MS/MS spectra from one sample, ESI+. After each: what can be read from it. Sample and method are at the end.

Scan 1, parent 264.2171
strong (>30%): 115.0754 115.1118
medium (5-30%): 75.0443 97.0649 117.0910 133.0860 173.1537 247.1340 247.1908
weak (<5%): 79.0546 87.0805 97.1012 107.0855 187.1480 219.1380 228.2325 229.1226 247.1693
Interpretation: C13H30NO4+; most likely C13H26O4 as [M+NH4]+. No structure assigned. Retention time: 524 s.
Fragment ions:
m/z 75.0443 C3H7O2+
m/z 97.0649 C6H9O+
m/z 97.1012 C7H13+
m/z 115.0754 C6H11O2+
m/z 115.1118 C7H15O+
m/z 117.0910 C6H13O2+
m/z 133.0860 C6H13O3+
m/z 173.1537 C10H21O2+ (loss of C3H9NO2)
m/z 247.1908 C13H27O4+ (loss of NH3)

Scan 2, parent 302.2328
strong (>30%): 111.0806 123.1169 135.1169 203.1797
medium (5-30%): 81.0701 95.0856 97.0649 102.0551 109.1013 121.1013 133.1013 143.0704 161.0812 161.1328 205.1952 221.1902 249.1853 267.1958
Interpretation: The ion is C16H32NO4+. Retention time: 527 s.
Fragment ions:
m/z 81.0701 C6H9+
m/z 95.0856 C7H11+
m/z 97.0649 C6H9O+
m/z 109.1013 C8H13+
m/z 111.0806 C7H11O+
m/z 121.1013 C9H13+
m/z 123.1169 C9H15+
m/z 133.1013 C10H13+
m/z 135.1169 C10H15+
m/z 143.0704 C7H11O3+
m/z 161.0812 C7H13O4+
m/z 161.1328 C12H17+
m/z 203.1797 C15H23+ (loss of CH9NO4)
m/z 205.1952 C15H25+ (loss of CH7NO4)
m/z 221.1902 C15H25O+ (loss of CH7NO3)
m/z 249.1853 C16H25O2+ (loss of 2 H2O + NH3)
m/z 267.1958 C16H27O3+ (loss of H2O + NH3)

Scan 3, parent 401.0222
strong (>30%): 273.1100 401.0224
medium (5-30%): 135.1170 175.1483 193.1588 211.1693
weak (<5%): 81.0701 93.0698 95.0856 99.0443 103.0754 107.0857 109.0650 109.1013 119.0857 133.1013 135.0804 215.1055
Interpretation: No confident match or formula. Retention time: 527 s.

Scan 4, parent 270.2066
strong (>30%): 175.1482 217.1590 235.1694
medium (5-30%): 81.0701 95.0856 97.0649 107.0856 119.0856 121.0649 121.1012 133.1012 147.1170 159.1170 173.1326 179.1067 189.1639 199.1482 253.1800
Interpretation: C15H28NO3+; most likely C15H24O3 as [M+NH4]+. No structure assigned. Retention time: 528 s.
Fragment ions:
m/z 81.0701 C6H9+
m/z 95.0856 C7H11+
m/z 97.0649 C6H9O+
m/z 107.0856 C8H11+
m/z 119.0856 C9H11+
m/z 121.0649 C8H9O+
m/z 121.1012 C9H13+
m/z 133.1012 C10H13+
m/z 147.1170 C11H15+
m/z 159.1170 C12H15+
m/z 173.1326 C13H17+ (loss of C2H11NO3)
m/z 175.1482 C13H19+ (loss of C2H9NO3)
m/z 189.1639 C14H21+ (loss of CH7NO3)
m/z 199.1482 C15H19+ (loss of H9NO3)
m/z 217.1590 C15H21O+ (loss of 2 H2O + NH3)
m/z 235.1694 C15H23O2+ (loss of H2O + NH3)
m/z 253.1800 C15H25O3+ (loss of NH3)

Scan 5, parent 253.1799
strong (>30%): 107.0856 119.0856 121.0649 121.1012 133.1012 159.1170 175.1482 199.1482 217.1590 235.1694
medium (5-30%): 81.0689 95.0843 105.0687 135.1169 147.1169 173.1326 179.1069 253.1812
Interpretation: The ion is C15H25O3+. Co-elutes with scan 4, which gives this ion as a fragment: possibly formed in the source. Retention time: 530 s.
Fragment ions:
m/z 107.0856 C8H11+
m/z 119.0856 C9H11+
m/z 121.0649 C8H9O+
m/z 121.1012 C9H13+
m/z 133.1012 C10H13+
m/z 135.1169 C10H15+
m/z 147.1169 C11H15+
m/z 159.1170 C12H15+ (loss of C3H10O3)
m/z 173.1326 C13H17+ (loss of C2H8O3)
m/z 175.1482 C13H19+ (loss of C2H6O3)
m/z 179.1069 C11H15O2+ (loss of C4H10O)
m/z 199.1482 C15H19+ (loss of 3 H2O)
m/z 217.1590 C15H21O+ (loss of 2 H2O)
m/z 235.1694 C15H23O2+ (loss of H2O)
m/z 253.1812 C15H25O3+ (precursor)

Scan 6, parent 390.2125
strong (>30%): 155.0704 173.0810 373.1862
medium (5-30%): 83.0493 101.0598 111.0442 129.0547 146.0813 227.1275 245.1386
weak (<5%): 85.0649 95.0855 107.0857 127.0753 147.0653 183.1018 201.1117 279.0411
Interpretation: C18H32NO8+; most likely C18H28O8 as [M+NH4]+. No structure assigned. Retention time: 530 s.
Ranked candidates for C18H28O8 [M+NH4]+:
O=C1CCCCC(=O)OCCOC(=O)CCCCC(=O)OCCCCO1 (in silico), p=0.11
something else, p=0.89
Fragment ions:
m/z 83.0493 C5H7O+
m/z 101.0598 C5H9O2+
m/z 111.0442 C6H7O2+
m/z 129.0547 C6H9O3+
m/z 155.0704 C8H11O3+
m/z 173.0810 C8H13O4+
m/z 183.1018 C10H15O3+
m/z 227.1275 C12H19O4+
m/z 245.1386 C12H21O5+
m/z 373.1862 C18H29O8+ (loss of NH3)

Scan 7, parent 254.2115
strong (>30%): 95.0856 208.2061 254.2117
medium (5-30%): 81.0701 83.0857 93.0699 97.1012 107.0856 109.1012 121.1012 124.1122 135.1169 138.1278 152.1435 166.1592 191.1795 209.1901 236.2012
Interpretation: The ion is C15H28NO2+. Retention time: 531 s.
Fragment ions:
m/z 81.0701 C6H9+
m/z 83.0857 C6H11+
m/z 93.0699 C7H9+
m/z 95.0856 C7H11+
m/z 97.1012 C7H13+
m/z 107.0856 C8H11+
m/z 109.1012 C8H13+
m/z 121.1012 C9H13+
m/z 124.1122 C8H14N+
m/z 135.1169 C10H15+
m/z 138.1278 C9H16N+
m/z 152.1435 C10H18N+
m/z 166.1592 C11H20N+ (loss of C4H8O2)
m/z 191.1795 C14H23+ (loss of CH5NO2)
m/z 208.2061 C14H26N+ (loss of CH2O2)
m/z 209.1901 C14H25O+ (loss of CH3NO)
m/z 236.2012 C15H26NO+ (loss of H2O)
m/z 254.2117 C15H28NO2+ (precursor)

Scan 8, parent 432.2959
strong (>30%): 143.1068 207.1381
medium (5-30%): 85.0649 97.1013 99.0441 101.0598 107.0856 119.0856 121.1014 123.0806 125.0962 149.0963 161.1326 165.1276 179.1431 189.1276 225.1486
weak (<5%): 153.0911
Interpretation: C22H42NO7+; most likely C22H38O7 as [M+NH4]+. No structure assigned. Retention time: 532 s.
Fragment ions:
m/z 85.0649 C5H9O+
m/z 97.1013 C7H13+
m/z 99.0441 C5H7O2+
m/z 101.0598 C5H9O2+
m/z 107.0856 C8H11+
m/z 119.0856 C9H11+
m/z 121.1014 C9H13+
m/z 123.0806 C8H11O+
m/z 125.0962 C8H13O+
m/z 143.1068 C8H15O2+
m/z 149.0963 C10H13O+
m/z 153.0911 C9H13O2+
m/z 161.1326 C12H17+
m/z 165.1276 C11H17O+
m/z 179.1431 C12H19O+
m/z 189.1276 C13H17O+
m/z 207.1381 C13H19O2+
m/z 225.1486 C13H21O3+

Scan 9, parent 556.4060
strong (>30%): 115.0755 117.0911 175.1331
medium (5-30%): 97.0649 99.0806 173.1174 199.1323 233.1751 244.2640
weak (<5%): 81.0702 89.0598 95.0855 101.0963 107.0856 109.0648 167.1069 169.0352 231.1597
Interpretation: C27H58NO10+; most likely C27H54O10 as [M+NH4]+. No structure assigned. Retention time: 533 s.
Fragment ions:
m/z 97.0649 C6H9O+
m/z 99.0806 C6H11O+
m/z 101.0963 C6H13O+
m/z 115.0755 C6H11O2+
m/z 117.0911 C6H13O2+
m/z 173.1174 C9H17O3+
m/z 175.1331 C9H19O3+
m/z 199.1323 C11H19O3+
m/z 233.1751 C12H25O4+
m/z 244.2640 C15H34NO+

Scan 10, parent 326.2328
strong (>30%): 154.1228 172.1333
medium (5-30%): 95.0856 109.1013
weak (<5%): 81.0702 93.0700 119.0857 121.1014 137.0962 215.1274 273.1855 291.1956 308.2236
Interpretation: The ion is C18H32NO4+. Retention time: 534 s.
Fragment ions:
m/z 95.0856 C7H11+
m/z 109.1013 C8H13+
m/z 154.1228 C9H16NO+
m/z 172.1333 C9H18NO2+

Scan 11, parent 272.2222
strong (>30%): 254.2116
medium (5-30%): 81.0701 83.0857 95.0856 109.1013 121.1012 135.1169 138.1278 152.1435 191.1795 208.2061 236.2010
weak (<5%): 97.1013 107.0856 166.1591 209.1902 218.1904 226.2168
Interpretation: C15H30NO3+; most likely C15H29NO3 as [M+H]+. No structure assigned. Retention time: 535 s.
Ranked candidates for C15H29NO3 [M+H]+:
15-amino-15-oxopentadecanoic acid, NC(=O)CCCCCCCCCCCCCC(=O)O (in silico), p=0.16
something else, p=0.84
Fragment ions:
m/z 81.0701 C6H9+
m/z 83.0857 C6H11+
m/z 95.0856 C7H11+
m/z 97.1013 C7H13+
m/z 107.0856 C8H11+
m/z 109.1013 C8H13+
m/z 121.1012 C9H13+
m/z 135.1169 C10H15+
m/z 138.1278 C9H16N+
m/z 152.1435 C10H18N+
m/z 166.1591 C11H20N+
m/z 191.1795 C14H23+ (loss of CH7NO3)
m/z 208.2061 C14H26N+ (loss of CH2O2 + H2O)
m/z 209.1902 C14H25O+ (loss of CH5NO2)
m/z 218.1904 C15H24N+ (loss of 3 H2O)
m/z 226.2168 C14H28NO+ (loss of CH2O2)
m/z 236.2010 C15H26NO+ (loss of 2 H2O)
m/z 254.2116 C15H28NO2+ (loss of H2O)

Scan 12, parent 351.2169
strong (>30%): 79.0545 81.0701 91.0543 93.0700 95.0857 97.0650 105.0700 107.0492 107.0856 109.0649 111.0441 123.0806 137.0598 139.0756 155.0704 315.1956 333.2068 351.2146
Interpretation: No confident match or formula. Retention time: 538 s.

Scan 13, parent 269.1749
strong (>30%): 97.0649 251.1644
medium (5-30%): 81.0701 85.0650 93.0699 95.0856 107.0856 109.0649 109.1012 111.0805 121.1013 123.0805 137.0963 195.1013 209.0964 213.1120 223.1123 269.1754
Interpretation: The ion is C15H25O4+. Retention time: 538 s.
Fragment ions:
m/z 81.0701 C6H9+
m/z 85.0650 C5H9O+
m/z 93.0699 C7H9+
m/z 95.0856 C7H11+
m/z 97.0649 C6H9O+
m/z 107.0856 C8H11+
m/z 109.0649 C7H9O+
m/z 109.1012 C8H13+
m/z 111.0805 C7H11O+
m/z 121.1013 C9H13+
m/z 123.0805 C8H11O+
m/z 137.0963 C9H13O+
m/z 195.1013 C11H15O3+ (loss of C4H10O)
m/z 213.1120 C11H17O4+ (loss of C4H8)
m/z 251.1644 C15H23O3+ (loss of H2O)
m/z 269.1754 C15H25O4+ (precursor)

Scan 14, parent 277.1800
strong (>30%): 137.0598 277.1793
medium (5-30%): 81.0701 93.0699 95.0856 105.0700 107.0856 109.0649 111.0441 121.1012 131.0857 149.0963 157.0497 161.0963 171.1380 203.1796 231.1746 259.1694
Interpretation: The ion is C17H25O3+. Retention time: 539 s.
Fragment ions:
m/z 81.0701 C6H9+
m/z 93.0699 C7H9+
m/z 95.0856 C7H11+
m/z 105.0700 C8H9+
m/z 107.0856 C8H11+
m/z 109.0649 C7H9O+
m/z 111.0441 C6H7O2+
m/z 121.1012 C9H13+
m/z 131.0857 C10H11+
m/z 137.0598 C8H9O2+
m/z 149.0963 C10H13O+
m/z 161.0963 C11H13O+
m/z 171.1380 C10H19O2+
m/z 203.1796 C15H23+ (loss of C2H2O3)
m/z 231.1746 C16H23O+ (loss of CH2O2)
m/z 259.1694 C17H23O2+ (loss of H2O)
m/z 277.1793 C17H25O3+ (precursor)

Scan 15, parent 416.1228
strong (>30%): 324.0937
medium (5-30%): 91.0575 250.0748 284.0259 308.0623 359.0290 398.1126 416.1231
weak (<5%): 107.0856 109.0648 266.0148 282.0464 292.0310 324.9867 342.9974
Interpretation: No confident match or formula. Retention time: 540 s.

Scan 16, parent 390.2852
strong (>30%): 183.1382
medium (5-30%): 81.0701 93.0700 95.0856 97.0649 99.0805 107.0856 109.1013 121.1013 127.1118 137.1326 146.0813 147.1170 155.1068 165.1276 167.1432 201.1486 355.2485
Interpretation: C20H40NO6+; most likely C20H36O6 as [M+NH4]+. No structure assigned. Retention time: 540 s.
Fragment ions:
m/z 81.0701 C6H9+
m/z 93.0700 C7H9+
m/z 95.0856 C7H11+
m/z 97.0649 C6H9O+
m/z 99.0805 C6H11O+
m/z 107.0856 C8H11+
m/z 109.1013 C8H13+
m/z 121.1013 C9H13+
m/z 127.1118 C8H15O+
m/z 137.1326 C10H17+
m/z 147.1170 C11H15+
m/z 155.1068 C9H15O2+
m/z 165.1276 C11H17O+
m/z 167.1432 C11H19O+
m/z 183.1382 C11H19O2+
m/z 201.1486 C11H21O3+
m/z 355.2485 C20H35O5+ (loss of H2O + NH3)

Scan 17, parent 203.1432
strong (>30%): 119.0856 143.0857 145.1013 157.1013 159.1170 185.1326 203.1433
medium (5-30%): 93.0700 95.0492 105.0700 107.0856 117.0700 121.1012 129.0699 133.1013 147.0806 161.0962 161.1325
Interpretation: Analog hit: Dihydrojasmonic Acid | CCCCCC1C(=O)CCC1CC(=O)O | [M+H-2H2O]+ | delta +26.0157 | +C2H2. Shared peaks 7, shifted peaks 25. Ion formula C14H19O+. Suggests C2H2 more (two carbons and a double bond). Treat the relationship as a lead only. Retention time: 541 s.
Fragment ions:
m/z 93.0700 C7H9+
m/z 95.0492 C6H7O+
m/z 105.0700 C8H9+ (loss of C6H10O)
m/z 107.0856 C8H11+ (loss of C6H8O)
m/z 117.0700 C9H9+ (loss of C5H10O)
m/z 119.0856 C9H11+ (loss of C5H8O)
m/z 121.1012 C9H13+ (loss of C5H6O)
m/z 133.1013 C10H13+ (loss of C4H6O)
m/z 143.0857 C11H11+ (loss of C3H8O)
m/z 145.1013 C11H13+ (loss of C3H6O)
m/z 147.0806 C10H11O+ (loss of C4H8)
m/z 157.1013 C12H13+ (loss of C2H6O)
m/z 159.1170 C12H15+ (loss of C2H4O)
m/z 161.0962 C11H13O+ (loss of C3H6)
m/z 161.1325 C12H17+ (loss of C2H2O)
m/z 185.1326 C14H17+ (loss of H2O)
m/z 203.1433 C14H19O+ (precursor)

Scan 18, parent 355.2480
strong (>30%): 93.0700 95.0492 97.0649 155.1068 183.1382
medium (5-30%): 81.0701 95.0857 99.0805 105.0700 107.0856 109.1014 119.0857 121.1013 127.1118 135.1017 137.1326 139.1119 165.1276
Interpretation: The ion is C20H35O5+. Possibly an in-source product of scan 16. Retention time: 541 s.
Fragment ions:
m/z 81.0701 C6H9+
m/z 93.0700 C7H9+
m/z 95.0492 C6H7O+
m/z 95.0857 C7H11+
m/z 97.0649 C6H9O+
m/z 99.0805 C6H11O+
m/z 105.0700 C8H9+
m/z 107.0856 C8H11+
m/z 109.1014 C8H13+
m/z 119.0857 C9H11+
m/z 121.1013 C9H13+
m/z 127.1118 C8H15O+
m/z 135.1017 C6H15O3+
m/z 137.1326 C10H17+
m/z 139.1119 C9H15O+
m/z 155.1068 C9H15O2+
m/z 165.1276 C11H17O+
m/z 183.1382 C11H19O2+

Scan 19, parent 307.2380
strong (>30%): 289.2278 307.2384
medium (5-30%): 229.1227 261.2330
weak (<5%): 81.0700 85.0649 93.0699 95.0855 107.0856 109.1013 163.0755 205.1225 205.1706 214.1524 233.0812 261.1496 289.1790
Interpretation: The ion is C18H31N2O2+. Retention time: 541 s.
Fragment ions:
m/z 261.2330 C17H29N2+ (loss of CH2O2)
m/z 289.2278 C18H29N2O+ (loss of H2O)
m/z 307.2384 C18H31N2O2+ (precursor)

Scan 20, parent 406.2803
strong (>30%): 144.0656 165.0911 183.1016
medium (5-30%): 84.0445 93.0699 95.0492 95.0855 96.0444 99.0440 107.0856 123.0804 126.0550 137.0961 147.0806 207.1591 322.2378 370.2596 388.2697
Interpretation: The ion is C20H40NO7+. Retention time: 543 s.
Fragment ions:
m/z 93.0699 C7H9+
m/z 95.0492 C6H7O+
m/z 95.0855 C7H11+
m/z 99.0440 C5H7O2+
m/z 107.0856 C8H11+
m/z 123.0804 C8H11O+
m/z 137.0961 C9H13O+
m/z 147.0806 C10H11O+
m/z 165.0911 C10H13O2+
m/z 183.1016 C10H15O3+
m/z 207.1591 C10H23O4+
m/z 322.2378 C19H32NO3+ (loss of CH8O4)
m/z 370.2596 C20H36NO5+ (loss of 2 H2O)
m/z 388.2697 C20H38NO6+ (loss of H2O)

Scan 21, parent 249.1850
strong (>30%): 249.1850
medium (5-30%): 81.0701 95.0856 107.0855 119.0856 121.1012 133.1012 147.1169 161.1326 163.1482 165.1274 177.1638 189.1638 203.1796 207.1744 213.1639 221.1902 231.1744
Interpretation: The ion is C16H25O2+. Retention time: 544 s.
Fragment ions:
m/z 81.0701 C6H9+
m/z 95.0856 C7H11+
m/z 107.0855 C8H11+
m/z 119.0856 C9H11+
m/z 121.1012 C9H13+
m/z 133.1012 C10H13+
m/z 147.1169 C11H15+
m/z 161.1326 C12H17+ (loss of C4H8O2)
m/z 163.1482 C12H19+ (loss of C4H6O2)
m/z 165.1274 C11H17O+ (loss of C5H8O)
m/z 177.1638 C13H21+ (loss of C3H4O2)
m/z 189.1638 C14H21+ (loss of C2H4O2)
m/z 203.1796 C15H23+ (loss of CH2O2)
m/z 207.1744 C14H23O+ (loss of C2H2O)
m/z 213.1639 C16H21+ (loss of 2 H2O)
m/z 221.1902 C15H25O+ (loss of CO)
m/z 231.1744 C16H23O+ (loss of H2O)
m/z 249.1850 C16H25O2+ (precursor)

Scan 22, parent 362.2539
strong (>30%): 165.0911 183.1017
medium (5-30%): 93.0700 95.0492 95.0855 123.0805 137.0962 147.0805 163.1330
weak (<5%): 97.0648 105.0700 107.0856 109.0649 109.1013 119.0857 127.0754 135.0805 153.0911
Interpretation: C18H36NO6+; most likely C18H32O6 as [M+NH4]+. No structure assigned. Retention time: 545 s.
Fragment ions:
m/z 93.0700 C7H9+
m/z 95.0492 C6H7O+
m/z 95.0855 C7H11+
m/z 119.0857 C9H11+
m/z 123.0805 C8H11O+
m/z 137.0962 C9H13O+
m/z 147.0805 C10H11O+
m/z 163.1330 C8H19O3+
m/z 165.0911 C10H13O2+
m/z 183.1017 C10H15O3+

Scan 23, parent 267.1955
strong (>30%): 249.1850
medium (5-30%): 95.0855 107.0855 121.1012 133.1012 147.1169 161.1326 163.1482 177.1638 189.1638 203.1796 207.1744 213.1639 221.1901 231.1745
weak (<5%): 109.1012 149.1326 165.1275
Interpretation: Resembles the [M+H-H2O]+ spectrum of 12,15-dihydroxy-7-methyl-8-oxabicyclo[11.3.0]hexadeca-2,10-dien-9-one (CC1CCCC=CC2CC(O)CC2C(O)C=CC(=O)O1, m/z 263.1642); the precursor differs by +H4. (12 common, 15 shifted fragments) Ion formula C16H27O3+. The link is tentative. Retention time: 546 s.
Fragment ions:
m/z 95.0855 C7H11+
m/z 107.0855 C8H11+
m/z 109.1012 C8H13+
m/z 121.1012 C9H13+
m/z 133.1012 C10H13+
m/z 147.1169 C11H15+
m/z 149.1326 C11H17+
m/z 161.1326 C12H17+
m/z 163.1482 C12H19+
m/z 177.1638 C13H21+ (loss of C3H6O3)
m/z 189.1638 C14H21+ (loss of C2H6O3)
m/z 203.1796 C15H23+ (loss of CH2O2 + H2O)
m/z 207.1744 C14H23O+ (loss of C2H4O2)
m/z 213.1639 C16H21+ (loss of 3 H2O)
m/z 221.1901 C15H25O+ (loss of CH2O2)
m/z 231.1745 C16H23O+ (loss of 2 H2O)
m/z 249.1850 C16H25O2+ (loss of H2O)

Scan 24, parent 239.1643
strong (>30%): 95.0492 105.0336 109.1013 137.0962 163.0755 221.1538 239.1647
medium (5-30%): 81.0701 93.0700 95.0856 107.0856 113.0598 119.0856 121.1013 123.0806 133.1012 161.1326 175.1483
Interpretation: C14H23O3+; most likely C14H22O3 as [M+H]+. No structure assigned. Retention time: 546 s.
Fragment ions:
m/z 81.0701 C6H9+
m/z 93.0700 C7H9+
m/z 95.0492 C6H7O+
m/z 95.0856 C7H11+
m/z 105.0336 C7H5O+
m/z 107.0856 C8H11+
m/z 109.1013 C8H13+
m/z 113.0598 C6H9O2+
m/z 119.0856 C9H11+
m/z 121.1013 C9H13+
m/z 123.0806 C8H11O+
m/z 133.1012 C10H13+
m/z 137.0962 C9H13O+
m/z 161.1326 C12H17+ (loss of C2H6O3)
m/z 175.1483 C13H19+ (loss of CH2O2 + H2O)
m/z 221.1538 C14H21O2+ (loss of H2O)
m/z 239.1647 C14H23O3+ (precursor)

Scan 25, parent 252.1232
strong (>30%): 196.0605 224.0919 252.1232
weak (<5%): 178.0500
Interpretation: The ion is C13H18NO4+. Retention time: 547 s.
Fragment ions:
m/z 196.0605 C9H10NO4+ (loss of C4H8)
m/z 224.0919 C11H14NO4+ (loss of C2H4)
m/z 252.1232 C13H18NO4+ (precursor)

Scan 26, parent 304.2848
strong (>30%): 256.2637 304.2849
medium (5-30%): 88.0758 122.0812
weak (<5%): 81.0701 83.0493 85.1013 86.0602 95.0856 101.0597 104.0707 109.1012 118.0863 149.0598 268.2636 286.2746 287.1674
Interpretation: The ion is C17H38NO3+. Retention time: 548 s.
Fragment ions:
m/z 83.0493 C5H7O+
m/z 85.1013 C6H13+
m/z 86.0602 C4H8NO+
m/z 88.0758 C4H10NO+
m/z 118.0863 C5H12NO2+
m/z 122.0812 C4H12NO3+
m/z 256.2637 C16H34NO+ (loss of CH4O2)
m/z 268.2636 C17H34NO+ (loss of 2 H2O)
m/z 286.2746 C17H36NO2+ (loss of H2O)
m/z 304.2849 C17H38NO3+ (precursor)

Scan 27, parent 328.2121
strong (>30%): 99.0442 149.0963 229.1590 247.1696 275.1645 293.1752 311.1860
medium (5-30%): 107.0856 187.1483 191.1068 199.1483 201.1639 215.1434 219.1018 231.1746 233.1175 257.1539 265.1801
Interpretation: C17H30NO5+; most likely C17H26O5 as [M+NH4]+. No structure assigned. Retention time: 550 s.
Fragment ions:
m/z 99.0442 C5H7O2+
m/z 107.0856 C8H11+
m/z 149.0963 C10H13O+
m/z 187.1483 C14H19+
m/z 199.1483 C15H19+
m/z 201.1639 C15H21+
m/z 215.1434 C15H19O+
m/z 229.1590 C16H21O+ (loss of CH9NO4)
m/z 231.1746 C16H23O+ (loss of CH7NO4)
m/z 233.1175 C14H17O3+ (loss of C3H13NO2)
m/z 247.1696 C16H23O2+ (loss of CH7NO3)
m/z 257.1539 C17H21O2+ (loss of H9NO3)
m/z 265.1801 C16H25O3+ (loss of CH5NO2)
m/z 275.1645 C17H23O3+ (loss of 2 H2O + NH3)
m/z 293.1752 C17H25O4+ (loss of H2O + NH3)
m/z 311.1860 C17H27O5+ (loss of NH3)

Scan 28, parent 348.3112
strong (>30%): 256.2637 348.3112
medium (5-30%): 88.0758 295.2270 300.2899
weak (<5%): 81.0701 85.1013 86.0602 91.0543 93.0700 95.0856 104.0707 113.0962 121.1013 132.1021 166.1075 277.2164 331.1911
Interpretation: The ion is C19H42NO4+. Retention time: 550 s.
Fragment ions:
m/z 81.0701 C6H9+
m/z 85.1013 C6H13+
m/z 86.0602 C4H8NO+
m/z 88.0758 C4H10NO+
m/z 91.0543 C7H7+
m/z 93.0700 C7H9+
m/z 95.0856 C7H11+
m/z 104.0707 C4H10NO2+
m/z 113.0962 C7H13O+
m/z 121.1013 C9H13+
m/z 132.1021 C6H14NO2+
m/z 166.1075 C6H16NO4+
m/z 256.2637 C16H34NO+ (loss of C3H8O3)
m/z 300.2899 C18H38NO2+ (loss of CH4O2)
m/z 348.3112 C19H42NO4+ (precursor)

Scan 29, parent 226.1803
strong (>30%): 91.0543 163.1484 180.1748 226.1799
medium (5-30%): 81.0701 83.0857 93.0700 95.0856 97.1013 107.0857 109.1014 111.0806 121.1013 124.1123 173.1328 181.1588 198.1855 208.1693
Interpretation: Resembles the [M+H-H2O]+ spectrum of Brassylic acid (O=C(O)CCCCCCCCCCCC(=O)O, m/z 227.1642); the precursor differs by +HN -O. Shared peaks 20, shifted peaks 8. That gives C13H24NO2+. The formula is firmer than the structure. Retention time: 552 s.
Fragment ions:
m/z 81.0701 C6H9+
m/z 83.0857 C6H11+
m/z 91.0543 C7H7+
m/z 93.0700 C7H9+
m/z 95.0856 C7H11+
m/z 97.1013 C7H13+
m/z 107.0857 C8H11+
m/z 109.1014 C8H13+
m/z 111.0806 C7H11O+
m/z 121.1013 C9H13+
m/z 124.1123 C8H14N+
m/z 163.1484 C12H19+ (loss of CH5NO2)
m/z 173.1328 C13H17+ (loss of 2 H2O + NH3)
m/z 180.1748 C12H22N+ (loss of CH2O2)
m/z 181.1588 C12H21O+ (loss of CH3NO)
m/z 208.1693 C13H22NO+ (loss of H2O)
m/z 226.1799 C13H24NO2+ (precursor)

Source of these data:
Source given for the study: environmental samples
Acquired on: Q Exactive
Study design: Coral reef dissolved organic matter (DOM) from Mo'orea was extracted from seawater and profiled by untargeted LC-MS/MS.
Material: seawater DOM (PPL extract)
Setting: coral reef, Mo'orea
Method: Q Exactive LC-MS/MS, PPL extract
Study: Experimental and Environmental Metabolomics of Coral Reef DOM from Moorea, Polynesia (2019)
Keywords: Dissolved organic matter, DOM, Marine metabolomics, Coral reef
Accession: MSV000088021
